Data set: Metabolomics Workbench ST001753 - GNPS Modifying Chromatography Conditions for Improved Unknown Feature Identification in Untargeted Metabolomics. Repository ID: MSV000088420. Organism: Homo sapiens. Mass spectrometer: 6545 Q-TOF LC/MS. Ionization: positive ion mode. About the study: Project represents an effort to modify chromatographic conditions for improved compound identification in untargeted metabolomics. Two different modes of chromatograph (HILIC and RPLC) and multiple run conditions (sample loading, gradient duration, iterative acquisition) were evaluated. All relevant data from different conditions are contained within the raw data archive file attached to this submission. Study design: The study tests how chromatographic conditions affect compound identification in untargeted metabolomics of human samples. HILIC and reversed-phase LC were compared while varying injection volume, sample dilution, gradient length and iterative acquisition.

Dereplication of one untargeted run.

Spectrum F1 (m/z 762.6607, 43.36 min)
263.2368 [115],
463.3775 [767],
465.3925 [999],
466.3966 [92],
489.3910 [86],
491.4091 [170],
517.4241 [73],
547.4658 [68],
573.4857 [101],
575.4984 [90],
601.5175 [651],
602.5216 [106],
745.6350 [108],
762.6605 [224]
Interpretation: Level 3: TG 44:3 | C47H84O6 | [M+NH4]+.
Fragment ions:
  762.6605 = C47H88NO6+ (precursor)
  745.6350 = C47H85O6+ (NH3 lost)
  601.5175 = C39H69O4+
  573.4857 = C37H65O4+
  517.4241 = C33H57O4+
  491.4091 = C31H55O4+
  489.3910 = C31H53O4+
  465.3925 = C29H53O4+
  463.3775 = C29H51O4+
  263.2368 = C18H31O+

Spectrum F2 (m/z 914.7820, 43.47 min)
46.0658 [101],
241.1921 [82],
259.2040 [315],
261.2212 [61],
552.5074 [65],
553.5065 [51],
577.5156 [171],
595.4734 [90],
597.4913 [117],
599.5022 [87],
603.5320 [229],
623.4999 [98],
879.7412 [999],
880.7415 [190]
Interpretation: C57H104NO7+; most likely C57H100O7 as [M+NH4]+. No structure assigned. Likely class: Glycerolipids.
Fragment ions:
  880.7415 = C56H98NO6+ (CH6O lost)
  879.7412 = C57H99O6+ (H2O + NH3 lost)
  603.5320 = C39H71O4+
  599.5022 = C39H67O4+
  577.5156 = C37H69O4+
  261.2212 = C18H29O+
  259.2040 = C18H27O+

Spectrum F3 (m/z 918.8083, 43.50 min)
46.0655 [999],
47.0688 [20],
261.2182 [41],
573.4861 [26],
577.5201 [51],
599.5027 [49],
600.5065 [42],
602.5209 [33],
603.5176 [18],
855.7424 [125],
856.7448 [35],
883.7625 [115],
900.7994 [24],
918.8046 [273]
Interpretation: Unassigned.

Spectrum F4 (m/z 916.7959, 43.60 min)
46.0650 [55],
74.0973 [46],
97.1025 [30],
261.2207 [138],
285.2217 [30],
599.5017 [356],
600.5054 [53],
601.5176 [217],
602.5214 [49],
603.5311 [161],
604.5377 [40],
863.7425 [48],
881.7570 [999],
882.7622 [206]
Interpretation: Composition C57H106NO7+; not identified further. Likely class: Glycerolipids.
Fragment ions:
  881.7570 = C57H101O6+ (H2O + NH3 lost)
  863.7425 = C57H99O5+ (2 H2O + NH3 lost)
  603.5311 = C39H71O4+
  601.5176 = C39H69O4+
  599.5017 = C39H67O4+
  261.2207 = C18H29O+

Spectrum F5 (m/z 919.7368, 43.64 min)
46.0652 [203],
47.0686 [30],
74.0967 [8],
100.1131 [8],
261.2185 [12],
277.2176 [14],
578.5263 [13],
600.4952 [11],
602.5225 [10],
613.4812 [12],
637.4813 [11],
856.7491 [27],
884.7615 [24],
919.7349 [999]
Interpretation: No confident match or formula.

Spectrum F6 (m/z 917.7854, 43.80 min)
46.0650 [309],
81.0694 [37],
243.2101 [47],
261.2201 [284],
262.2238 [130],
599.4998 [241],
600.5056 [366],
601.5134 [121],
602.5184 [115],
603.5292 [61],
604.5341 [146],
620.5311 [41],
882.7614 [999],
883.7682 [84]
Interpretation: No confident match or formula.

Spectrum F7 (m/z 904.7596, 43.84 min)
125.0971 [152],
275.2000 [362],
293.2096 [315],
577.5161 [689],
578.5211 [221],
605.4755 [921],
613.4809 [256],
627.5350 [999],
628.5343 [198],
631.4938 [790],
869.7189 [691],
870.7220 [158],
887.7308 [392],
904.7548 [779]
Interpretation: Tentative composition C55H102NO8+.
Fragment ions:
  904.7548 = C55H102NO8+ (precursor)
  887.7308 = C55H99O8+ (NH3 lost)
  869.7189 = C55H97O7+ (H2O + NH3 lost)
  631.4938 = C39H67O6+
  627.5350 = C41H71O4+
  605.4755 = C37H65O6+
  577.5161 = C37H69O4+
  293.2096 = C18H29O3+
  275.2000 = C18H27O2+

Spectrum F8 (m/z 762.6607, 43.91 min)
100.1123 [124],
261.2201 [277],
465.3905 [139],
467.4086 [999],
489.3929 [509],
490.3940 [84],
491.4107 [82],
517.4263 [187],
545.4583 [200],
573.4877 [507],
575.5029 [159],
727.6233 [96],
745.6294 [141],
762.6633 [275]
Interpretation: Composition C47H88NO6+; not identified further. Likely class: Glycerolipids.
Fragment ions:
  762.6633 = C47H88NO6+ (precursor)
  745.6294 = C47H85O6+ (NH3 lost)
  727.6233 = C47H83O5+ (H2O + NH3 lost)
  575.5029 = C37H67O4+
  573.4877 = C37H65O4+
  545.4583 = C35H61O4+
  517.4263 = C33H57O4+
  491.4107 = C31H55O4+
  489.3929 = C31H53O4+
  467.4086 = C29H55O4+
  465.3905 = C29H53O4+
  261.2201 = C18H29O+

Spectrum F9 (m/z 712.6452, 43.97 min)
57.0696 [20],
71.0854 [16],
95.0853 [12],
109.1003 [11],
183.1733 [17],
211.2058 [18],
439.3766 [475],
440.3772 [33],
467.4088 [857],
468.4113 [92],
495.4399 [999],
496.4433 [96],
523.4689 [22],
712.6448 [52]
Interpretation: Lipid: TG 40:0 (C43H82O6, [M+NH4]+). Sum composition; the individual chains are not resolved.
Fragment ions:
  712.6448 = C43H86NO6+ (precursor)
  495.4399 = C31H59O4+
  467.4088 = C29H55O4+
  439.3766 = C27H51O4+

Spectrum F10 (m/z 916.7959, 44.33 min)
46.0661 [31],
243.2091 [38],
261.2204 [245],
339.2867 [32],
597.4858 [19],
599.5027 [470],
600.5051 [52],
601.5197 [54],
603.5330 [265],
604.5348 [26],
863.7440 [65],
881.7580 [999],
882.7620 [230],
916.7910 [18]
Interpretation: Tentative composition C57H106NO7+.
Fragment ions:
  916.7910 = C57H106NO7+ (precursor)
  881.7580 = C57H101O6+ (H2O + NH3 lost)
  863.7440 = C57H99O5+ (2 H2O + NH3 lost)
  603.5330 = C39H71O4+
  601.5197 = C39H69O4+
  599.5027 = C39H67O4+
  261.2204 = C18H29O+

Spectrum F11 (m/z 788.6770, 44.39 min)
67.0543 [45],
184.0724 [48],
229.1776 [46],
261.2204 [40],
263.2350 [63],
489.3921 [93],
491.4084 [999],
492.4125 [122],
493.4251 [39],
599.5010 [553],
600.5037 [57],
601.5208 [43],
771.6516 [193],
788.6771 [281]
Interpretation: [M+NH4]+ of TG 46:4, C49H86O6 (rule-based lipid annotation).
Fragment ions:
  788.6771 = C49H90NO6+ (precursor)
  771.6516 = C49H87O6+ (NH3 lost)
  601.5208 = C39H69O4+
  599.5010 = C39H67O4+
  491.4084 = C31H55O4+
  489.3921 = C31H53O4+
  263.2350 = C18H31O+
  67.0543 = C5H7+

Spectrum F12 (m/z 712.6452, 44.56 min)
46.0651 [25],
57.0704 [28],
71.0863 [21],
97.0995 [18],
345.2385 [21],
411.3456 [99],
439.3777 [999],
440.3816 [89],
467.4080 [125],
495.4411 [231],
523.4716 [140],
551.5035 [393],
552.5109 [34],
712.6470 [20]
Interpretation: Level 3: TG 40:0 | C43H82O6 | [M+NH4]+.
Fragment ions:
  712.6470 = C43H86NO6+ (precursor)
  551.5035 = C35H67O4+
  523.4716 = C33H63O4+
  495.4411 = C31H59O4+
  467.4080 = C29H55O4+
  439.3777 = C27H51O4+
  411.3456 = C25H47O4+

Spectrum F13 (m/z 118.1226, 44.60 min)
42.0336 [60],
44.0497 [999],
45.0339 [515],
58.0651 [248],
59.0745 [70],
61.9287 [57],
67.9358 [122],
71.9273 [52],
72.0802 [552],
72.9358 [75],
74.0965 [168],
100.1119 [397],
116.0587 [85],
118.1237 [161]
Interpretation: C6H15NO, seen as [M+H]+. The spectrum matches N,N-Diethylethanolamine, CCN(CC)CCO (MSI level 2). Compound class: Organonitrogen compounds.
Fragment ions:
  118.1237 = C6H16NO+ (precursor)
  100.1119 = C6H14N+ (H2O lost)
  74.0965 = C4H12N+ (C2H4O lost)
  72.0802 = C4H10N+ (C2H6O lost)
  58.0651 = C3H8N+ (C3H8O lost)
  45.0339 = C2H5O+ (C4H11N lost)
  44.0497 = C2H6N+ (C4H10O lost)

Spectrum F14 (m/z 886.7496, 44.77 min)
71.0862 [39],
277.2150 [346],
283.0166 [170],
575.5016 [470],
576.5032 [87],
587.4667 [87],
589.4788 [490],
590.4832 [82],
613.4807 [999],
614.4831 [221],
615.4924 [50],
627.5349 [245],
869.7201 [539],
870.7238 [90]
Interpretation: Tentative composition C55H100NO7+.
Fragment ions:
  869.7201 = C55H97O7+ (NH3 lost)
  627.5349 = C41H71O4+
  613.4807 = C39H65O5+
  589.4788 = C37H65O5+
  587.4667 = C37H63O5+
  575.5016 = C37H67O4+
  277.2150 = C18H29O2+

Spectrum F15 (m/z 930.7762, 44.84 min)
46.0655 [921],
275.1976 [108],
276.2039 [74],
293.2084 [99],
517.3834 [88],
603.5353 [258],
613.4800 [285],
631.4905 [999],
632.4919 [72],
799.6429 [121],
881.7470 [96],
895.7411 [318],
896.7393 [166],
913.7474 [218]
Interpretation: Composition C57H104NO8+; not identified further. Likely class: Glycerolipids.
Fragment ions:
  913.7474 = C57H101O8+ (NH3 lost)
  896.7393 = C57H100O7+•
  895.7411 = C57H99O7+ (H2O + NH3 lost)
  799.6429 = C50H87O7+
  631.4905 = C39H67O6+
  613.4800 = C39H65O5+
  603.5353 = C39H71O4+

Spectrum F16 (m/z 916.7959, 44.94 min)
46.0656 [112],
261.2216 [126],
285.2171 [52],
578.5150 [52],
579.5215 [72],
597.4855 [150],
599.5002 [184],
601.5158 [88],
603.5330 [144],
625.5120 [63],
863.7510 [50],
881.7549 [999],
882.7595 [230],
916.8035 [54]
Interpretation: Composition C57H106NO7+; not identified further. Likely class: Glycerolipids.
Fragment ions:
  916.8035 = C57H106NO7+ (precursor)
  881.7549 = C57H101O6+ (H2O + NH3 lost)
  863.7510 = C57H99O5+ (2 H2O + NH3 lost)
  603.5330 = C39H71O4+
  601.5158 = C39H69O4+
  599.5002 = C39H67O4+
  578.5150 = C36H68NO4+
  261.2216 = C18H29O+

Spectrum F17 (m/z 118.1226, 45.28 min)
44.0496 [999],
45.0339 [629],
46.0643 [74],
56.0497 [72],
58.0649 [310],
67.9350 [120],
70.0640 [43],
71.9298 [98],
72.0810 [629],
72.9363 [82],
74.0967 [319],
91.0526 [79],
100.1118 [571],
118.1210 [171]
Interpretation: [M+H]+ of N,N-Diethylethanolamine (C6H15NO); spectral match. CCN(CC)CCO. Compound class: Organic nitrogen compounds > Organonitrogen compounds.
Fragment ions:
  118.1210 = C6H16NO+ (precursor)
  100.1118 = C6H14N+ (H2O lost)
  74.0967 = C4H12N+ (C2H4O lost)
  72.0810 = C4H10N+ (C2H6O lost)
  70.0640 = C4H8N+ (C2H8O lost)
  58.0649 = C3H8N+ (C3H8O lost)
  56.0497 = C3H6N+ (C3H10O lost)
  46.0643 = C2H8N+ (C4H8O lost)
  45.0339 = C2H5O+ (C4H11N lost)
  44.0496 = C2H6N+ (C4H10O lost)

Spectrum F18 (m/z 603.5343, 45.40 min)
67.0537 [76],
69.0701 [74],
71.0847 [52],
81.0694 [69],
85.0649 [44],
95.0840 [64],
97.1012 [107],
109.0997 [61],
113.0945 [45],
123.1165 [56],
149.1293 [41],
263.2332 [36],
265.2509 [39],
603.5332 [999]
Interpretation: Tentative composition C39H71O4+.
Fragment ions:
  603.5332 = C39H71O4+ (precursor)
  265.2509 = C18H33O+
  123.1165 = C9H15+
  97.1012 = C7H13+
  85.0649 = C5H9O+
  81.0694 = C6H9+
  71.0847 = C5H11+
  69.0701 = C5H9+
  67.0537 = C5H7+

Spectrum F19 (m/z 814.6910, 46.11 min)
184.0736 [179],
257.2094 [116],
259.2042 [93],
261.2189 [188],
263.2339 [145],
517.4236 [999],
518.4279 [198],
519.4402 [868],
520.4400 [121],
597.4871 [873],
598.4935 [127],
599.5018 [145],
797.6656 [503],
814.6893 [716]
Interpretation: Level 3: TG 48:5 | C51H88O6 | [M+NH4]+.
Fragment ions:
  814.6893 = C51H92NO6+ (precursor)
  797.6656 = C51H89O6+ (NH3 lost)
  599.5018 = C39H67O4+
  598.4935 = C39H66O4+•
  597.4871 = C39H65O4+
  519.4402 = C33H59O4+
  517.4236 = C33H57O4+
  259.2042 = C18H27O+
  257.2094 = C15H29O3+

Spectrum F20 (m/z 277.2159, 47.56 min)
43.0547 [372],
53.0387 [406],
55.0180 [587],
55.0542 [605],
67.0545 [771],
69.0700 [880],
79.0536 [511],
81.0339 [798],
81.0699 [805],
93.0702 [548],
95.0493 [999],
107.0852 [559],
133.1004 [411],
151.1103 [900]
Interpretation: Composition C18H29O2+; not identified further.
Fragment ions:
  133.1004 = C10H13+
  107.0852 = C8H11+
  95.0493 = C6H7O+
  93.0702 = C7H9+
  81.0699 = C6H9+
  81.0339 = C5H5O+
  79.0536 = C6H7+
  69.0700 = C5H9+
  67.0545 = C5H7+
  55.0542 = C4H7+
  55.0180 = C3H3O+
  53.0387 = C4H5+
  43.0547 = C3H7+

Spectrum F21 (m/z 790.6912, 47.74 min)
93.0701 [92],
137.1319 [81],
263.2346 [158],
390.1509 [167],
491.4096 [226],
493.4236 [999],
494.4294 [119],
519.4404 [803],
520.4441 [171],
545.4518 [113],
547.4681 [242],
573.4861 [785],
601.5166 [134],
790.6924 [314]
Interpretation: Lipid: TG 46:3 (C49H88O6, [M+NH4]+).
Fragment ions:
  790.6924 = C49H92NO6+ (precursor)
  601.5166 = C39H69O4+
  573.4861 = C37H65O4+
  547.4681 = C35H63O4+
  545.4518 = C35H61O4+
  519.4404 = C33H59O4+
  493.4236 = C31H57O4+
  491.4096 = C31H55O4+
  137.1319 = C10H17+
  93.0701 = C7H9+

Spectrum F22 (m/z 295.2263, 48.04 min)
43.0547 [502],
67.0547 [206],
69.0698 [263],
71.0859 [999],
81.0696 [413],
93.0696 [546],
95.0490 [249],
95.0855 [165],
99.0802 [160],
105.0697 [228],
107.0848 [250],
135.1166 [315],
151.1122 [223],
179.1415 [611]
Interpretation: [M+H]+ of FA 18:3;O, C18H30O3; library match, given at the level the spectrum supports. Only the carbons, unsaturation and extra oxygens of the chain are known. (fatty acid).
Fragment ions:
  151.1122 = C10H15O+
  135.1166 = C10H15+
  107.0848 = C8H11+
  105.0697 = C8H9+
  99.0802 = C6H11O+
  95.0855 = C7H11+
  95.0490 = C6H7O+
  93.0696 = C7H9+
  81.0696 = C6H9+
  71.0859 = C5H11+
  69.0698 = C5H9+
  67.0547 = C5H7+

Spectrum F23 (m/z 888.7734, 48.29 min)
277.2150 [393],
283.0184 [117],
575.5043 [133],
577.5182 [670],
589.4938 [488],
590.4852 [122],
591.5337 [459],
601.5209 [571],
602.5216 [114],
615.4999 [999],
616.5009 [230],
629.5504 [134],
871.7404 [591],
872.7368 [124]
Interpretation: No confident match or formula.

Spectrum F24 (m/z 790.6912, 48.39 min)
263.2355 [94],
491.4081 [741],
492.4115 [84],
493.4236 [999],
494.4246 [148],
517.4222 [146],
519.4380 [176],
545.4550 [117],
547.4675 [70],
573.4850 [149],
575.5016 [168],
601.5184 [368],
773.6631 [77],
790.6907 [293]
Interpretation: [M+NH4]+ of TG 46:3, C49H88O6 (rule-based lipid annotation). Only the total of carbons and double bonds is known.
Fragment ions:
  790.6907 = C49H92NO6+ (precursor)
  773.6631 = C49H89O6+ (NH3 lost)
  601.5184 = C39H69O4+
  575.5016 = C37H67O4+
  573.4850 = C37H65O4+
  547.4675 = C35H63O4+
  545.4550 = C35H61O4+
  519.4380 = C33H59O4+
  517.4222 = C33H57O4+
  493.4236 = C31H57O4+
  491.4081 = C31H55O4+
  263.2355 = C18H31O+

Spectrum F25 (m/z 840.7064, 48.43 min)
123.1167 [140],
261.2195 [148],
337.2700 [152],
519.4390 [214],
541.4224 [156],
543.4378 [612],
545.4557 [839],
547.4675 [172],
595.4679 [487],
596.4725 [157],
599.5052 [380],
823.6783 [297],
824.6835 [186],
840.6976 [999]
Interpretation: Lipid: TG 50:6 (C53H90O6, [M+NH4]+).
Fragment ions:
  840.6976 = C53H94NO6+ (precursor)
  824.6835 = C53H92O6+•
  823.6783 = C53H91O6+ (NH3 lost)
  599.5052 = C39H67O4+
  595.4679 = C39H63O4+
  547.4675 = C35H63O4+
  545.4557 = C35H61O4+
  543.4378 = C35H59O4+
  541.4224 = C35H57O4+
  519.4390 = C33H59O4+
  261.2195 = C18H29O+
  123.1167 = C9H15+

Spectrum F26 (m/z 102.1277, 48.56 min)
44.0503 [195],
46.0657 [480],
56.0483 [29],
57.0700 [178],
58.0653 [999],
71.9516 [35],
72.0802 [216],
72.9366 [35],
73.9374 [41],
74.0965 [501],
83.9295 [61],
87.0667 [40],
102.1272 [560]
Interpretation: Composition C6H16N+; not identified further. Likely class: Organonitrogen compounds. May be an in-source fragment.
Fragment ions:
  102.1272 = C6H16N+ (precursor)
  74.0965 = C4H12N+ (C2H4 lost)
  72.0802 = C4H10N+ (C2H6 lost)
  58.0653 = C3H8N+ (C3H8 lost)
  57.0700 = C4H9+ (C2H7N lost)
  46.0657 = C2H8N+ (C4H8 lost)
  44.0503 = C2H6N+ (C4H10 lost)

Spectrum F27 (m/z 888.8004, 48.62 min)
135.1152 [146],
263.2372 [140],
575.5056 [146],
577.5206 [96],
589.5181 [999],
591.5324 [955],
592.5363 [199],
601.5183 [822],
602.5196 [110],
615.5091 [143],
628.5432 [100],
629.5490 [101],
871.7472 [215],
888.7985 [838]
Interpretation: triacylglycerol; TG 53:3; C56H102O6; [M+NH4]+.
Fragment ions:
  888.7985 = C56H106NO6+ (precursor)
  629.5490 = C41H73O4+
  628.5432 = C41H72O4+•
  601.5183 = C39H69O4+
  591.5324 = C38H71O4+
  589.5181 = C38H69O4+
  577.5206 = C37H69O4+
  575.5056 = C37H67O4+
  263.2372 = C18H31O+

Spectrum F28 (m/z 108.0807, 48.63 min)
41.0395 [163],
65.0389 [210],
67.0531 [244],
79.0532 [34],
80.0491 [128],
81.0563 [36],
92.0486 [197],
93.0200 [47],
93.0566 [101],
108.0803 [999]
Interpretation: Putatively 2,6-Dimethylpyridine (C7H9N, [M+H]+): Cc1cccc(C)n1. (Pyridines and derivatives).
Fragment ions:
  108.0803 = C7H10N+ (precursor)
  93.0566 = C6H7N+•
  92.0486 = C6H6N+ (CH4 lost)
  80.0491 = C5H6N+ (C2H4 lost)
  79.0532 = C6H7+ (CH3N lost)
  67.0531 = C5H7+ (C2H3N lost)
  65.0389 = C5H5+ (C2H5N lost)
  41.0395 = C3H5+ (C4H5N lost)

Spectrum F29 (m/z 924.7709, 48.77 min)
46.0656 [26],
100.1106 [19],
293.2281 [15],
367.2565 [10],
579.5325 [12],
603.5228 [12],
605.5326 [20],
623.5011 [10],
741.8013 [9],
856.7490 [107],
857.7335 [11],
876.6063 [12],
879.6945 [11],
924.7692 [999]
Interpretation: No annotation.

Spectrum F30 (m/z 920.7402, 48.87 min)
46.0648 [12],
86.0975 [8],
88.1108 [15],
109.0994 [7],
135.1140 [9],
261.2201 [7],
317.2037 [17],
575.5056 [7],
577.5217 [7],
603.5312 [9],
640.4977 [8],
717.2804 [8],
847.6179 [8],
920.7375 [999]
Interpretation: Unknown.
